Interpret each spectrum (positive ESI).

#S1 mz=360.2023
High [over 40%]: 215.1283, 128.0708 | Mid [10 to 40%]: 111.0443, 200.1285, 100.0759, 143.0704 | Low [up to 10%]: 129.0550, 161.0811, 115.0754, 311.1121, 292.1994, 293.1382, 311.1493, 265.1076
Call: The ion is C17H30NO7+. (p = 0.98). Eluted at 7.1 min.

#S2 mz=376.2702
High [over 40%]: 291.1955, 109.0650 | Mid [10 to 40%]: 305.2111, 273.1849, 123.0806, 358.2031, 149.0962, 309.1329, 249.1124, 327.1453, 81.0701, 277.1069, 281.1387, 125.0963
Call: Likely formula C19H34O6 ([M+NH4]+, ion C19H38NO6+). (p = 0.97). Eluted at 7.1 min.

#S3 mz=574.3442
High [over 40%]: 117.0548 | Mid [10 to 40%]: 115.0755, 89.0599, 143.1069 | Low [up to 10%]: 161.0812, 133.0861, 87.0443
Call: Peaks explained: 143.1069 C8H15O2+, 117.0548 C5H9O3+, 115.0755 C6H11O2+, 89.0599 C4H9O2+. Likely formula C25H48O13 ([M+NH4]+, ion C25H52NO13+). Likely class: Carboxylic acids and derivatives. (p = 0.97). Eluted at 7.1 min.
Structure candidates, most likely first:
- 42% C=COCCOCCOCCOCCOCCOCCOCCOCCOCCOCCOCC(=O)OC as [M+NH4]+
- 8% CCCC(=O)OCCOCCOCCOCCOCCOCCOCCOCCOCCOCC(=O)OC as [M+NH4]+
- 8% C=COCCOCCOCCOCCOCCOCCOCCOCCOCCOCCOCCC(=O)O as [M+NH4]+
- 4% COC(=O)COCCOCCOCCOCCOCCOCCOCCOCCOCC(=O)OC(C)(C)C as [M+NH4]+
- 4% COC(=O)COCCOCCOCCOCCOCCOCCOCCOCCOCCOCCOCCN as [M+H]+
- 34% none of these

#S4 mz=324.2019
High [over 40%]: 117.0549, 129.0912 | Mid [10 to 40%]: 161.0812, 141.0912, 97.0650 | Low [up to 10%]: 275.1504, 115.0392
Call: Likely formula C14H26O7 ([M+NH4]+, ion C14H30NO7+). (p = 0.96). Eluted at 7.2 min.

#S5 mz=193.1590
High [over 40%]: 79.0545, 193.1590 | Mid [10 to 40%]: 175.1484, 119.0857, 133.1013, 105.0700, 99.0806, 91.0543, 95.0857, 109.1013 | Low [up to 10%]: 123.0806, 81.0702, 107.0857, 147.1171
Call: Fragments: 175.1484 C13H19+, 133.1013 C10H13+, 119.0857 C9H11+, 105.0700 C8H9+, 99.0806 C6H11O+, 79.0545 C6H7+. The ion is C13H21O+. (p = 1.00). Eluted at 7.2 min.

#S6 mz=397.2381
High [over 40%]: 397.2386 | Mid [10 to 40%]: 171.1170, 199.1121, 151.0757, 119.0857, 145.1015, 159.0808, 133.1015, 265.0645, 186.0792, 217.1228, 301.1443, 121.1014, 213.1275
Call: Peaks explained: 199.1121 C14H15O+, 171.1170 C13H15+, 151.0757 C9H11O2+, 119.0857 C9H11+. The ion is C25H33O4+. (p = 0.99). Eluted at 7.0 min.

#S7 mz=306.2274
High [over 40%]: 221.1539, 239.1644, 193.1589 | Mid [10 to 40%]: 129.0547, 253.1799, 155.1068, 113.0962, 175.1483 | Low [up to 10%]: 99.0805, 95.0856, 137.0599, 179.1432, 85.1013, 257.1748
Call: Likely formula C15H28O5 ([M+NH4]+, ion C15H32NO5+). (p = 0.96). Eluted at 7.2 min.

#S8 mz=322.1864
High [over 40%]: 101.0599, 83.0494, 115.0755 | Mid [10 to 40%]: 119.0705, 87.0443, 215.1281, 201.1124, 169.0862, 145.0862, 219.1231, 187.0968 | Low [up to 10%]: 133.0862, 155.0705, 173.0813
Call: Main product ions: 119.0705 C5H11O3+, 115.0755 C6H11O2+, 101.0599 C5H9O2+, 83.0494 C5H7O+. Likely formula C14H24O7 ([M+NH4]+, ion C14H28NO7+). Likely class: Carboxylic acids and derivatives. (p = 0.95). Eluted at 7.1 min.
Structure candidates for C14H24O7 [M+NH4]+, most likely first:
- 14% COC(=O)CC(C)OC(=O)CC(C)OC(=O)CC(C)OC
- 3% CCC(CC(=O)OC(C)CC(=O)OC)OC(=O)CC(C)O (in silico)
- 83% none of these

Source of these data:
Source given for the study: environmental samples
Instrument: Q Exactive
Study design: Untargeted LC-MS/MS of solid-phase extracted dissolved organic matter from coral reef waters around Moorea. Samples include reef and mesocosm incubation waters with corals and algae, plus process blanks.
Sample: setting: coral reef, Moorea; material: reef seawater dissolved organic matter (PPL extract); extract: solid-phase extraction (PPL)
Project: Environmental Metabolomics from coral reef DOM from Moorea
